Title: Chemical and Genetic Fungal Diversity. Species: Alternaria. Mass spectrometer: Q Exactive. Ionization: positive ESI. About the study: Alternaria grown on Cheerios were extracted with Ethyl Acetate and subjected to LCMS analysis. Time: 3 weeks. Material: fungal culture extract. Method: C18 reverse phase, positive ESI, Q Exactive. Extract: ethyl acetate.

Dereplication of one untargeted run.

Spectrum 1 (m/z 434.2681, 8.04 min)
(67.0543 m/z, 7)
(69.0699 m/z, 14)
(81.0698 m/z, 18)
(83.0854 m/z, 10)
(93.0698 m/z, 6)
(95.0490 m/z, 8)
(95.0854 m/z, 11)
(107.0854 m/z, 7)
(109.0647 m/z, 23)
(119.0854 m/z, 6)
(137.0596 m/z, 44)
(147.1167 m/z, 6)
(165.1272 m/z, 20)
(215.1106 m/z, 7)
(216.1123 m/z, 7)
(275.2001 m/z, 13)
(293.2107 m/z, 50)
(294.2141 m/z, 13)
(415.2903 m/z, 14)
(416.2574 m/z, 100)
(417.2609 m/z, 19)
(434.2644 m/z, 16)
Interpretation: Best ion formula, uncertain: C28H36NO3+.
Peaks:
- m/z 67.0543 C5H7+
- m/z 69.0699 C5H9+
- m/z 81.0698 C6H9+
- m/z 83.0854 C6H11+
- m/z 93.0698 C7H9+
- m/z 95.0490 C6H7O+
- m/z 95.0854 C7H11+
- m/z 107.0854 C8H11+
- m/z 109.0647 C7H9O+
- m/z 119.0854 C9H11+
- m/z 137.0596 C8H9O2+
- m/z 147.1167 C11H15+
- m/z 165.1272 C11H17O+
- m/z 275.2001 C18H27O2+
- m/z 293.2107 C18H29O3+
- m/z 416.2574 C28H34NO2+ loss of H2O
- m/z 434.2644 C28H36NO3+ (precursor)

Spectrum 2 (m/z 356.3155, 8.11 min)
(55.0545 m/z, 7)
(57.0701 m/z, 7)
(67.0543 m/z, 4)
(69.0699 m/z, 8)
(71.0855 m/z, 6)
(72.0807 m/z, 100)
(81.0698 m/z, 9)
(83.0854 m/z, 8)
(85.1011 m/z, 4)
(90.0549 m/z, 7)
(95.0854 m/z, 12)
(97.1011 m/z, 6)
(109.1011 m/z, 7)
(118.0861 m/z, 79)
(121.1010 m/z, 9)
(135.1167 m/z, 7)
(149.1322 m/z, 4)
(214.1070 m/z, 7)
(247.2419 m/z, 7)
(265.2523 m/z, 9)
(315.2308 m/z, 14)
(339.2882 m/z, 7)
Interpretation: C21H42NO3+; most likely C21H41NO3 as [M+H]+. No structure assigned. Class: Carboxylic acids and derivatives.
Peaks:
- m/z 55.0545 C4H7+
- m/z 57.0701 C4H9+
- m/z 67.0543 C5H7+
- m/z 69.0699 C5H9+
- m/z 71.0855 C5H11+
- m/z 72.0807 C4H10N+
- m/z 81.0698 C6H9+
- m/z 83.0854 C6H11+
- m/z 90.0549 C3H8NO2+
- m/z 95.0854 C7H11+
- m/z 97.1011 C7H13+
- m/z 109.1011 C8H13+
- m/z 118.0861 C5H12NO2+
- m/z 135.1167 C10H15+
- m/z 247.2419 C18H31+
- m/z 265.2523 C18H33O+ loss of C3H9NO2
- m/z 339.2882 C21H39O3+ loss of NH3

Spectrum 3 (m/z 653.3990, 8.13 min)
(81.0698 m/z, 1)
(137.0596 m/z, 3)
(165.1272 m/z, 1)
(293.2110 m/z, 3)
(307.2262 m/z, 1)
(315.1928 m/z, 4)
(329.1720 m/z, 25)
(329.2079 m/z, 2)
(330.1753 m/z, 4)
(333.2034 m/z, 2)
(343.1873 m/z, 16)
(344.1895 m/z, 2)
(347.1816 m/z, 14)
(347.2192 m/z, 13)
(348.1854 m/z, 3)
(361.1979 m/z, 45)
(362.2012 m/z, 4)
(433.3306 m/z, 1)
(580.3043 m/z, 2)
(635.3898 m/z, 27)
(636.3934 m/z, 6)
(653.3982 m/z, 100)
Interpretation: C37H58NaO8+; most likely C37H58O8 as [M+Na]+. No structure assigned.
Peaks:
- m/z 137.0596 C8H9O2+
- m/z 293.2110 C18H29O3+
- m/z 315.1928 C18H28NaO3+
- m/z 329.1720 C18H26NaO4+
- m/z 329.2079 C19H30NaO3+
- m/z 333.2034 C18H30NaO4+
- m/z 343.1873 C19H28NaO4+
- m/z 347.1816 C18H28NaO5+
- m/z 347.2192 C19H32NaO4+
- m/z 361.1979 C19H30NaO5+
- m/z 635.3898 C37H56NaO7+ loss of H2O
- m/z 653.3982 C37H58NaO8+ (precursor)
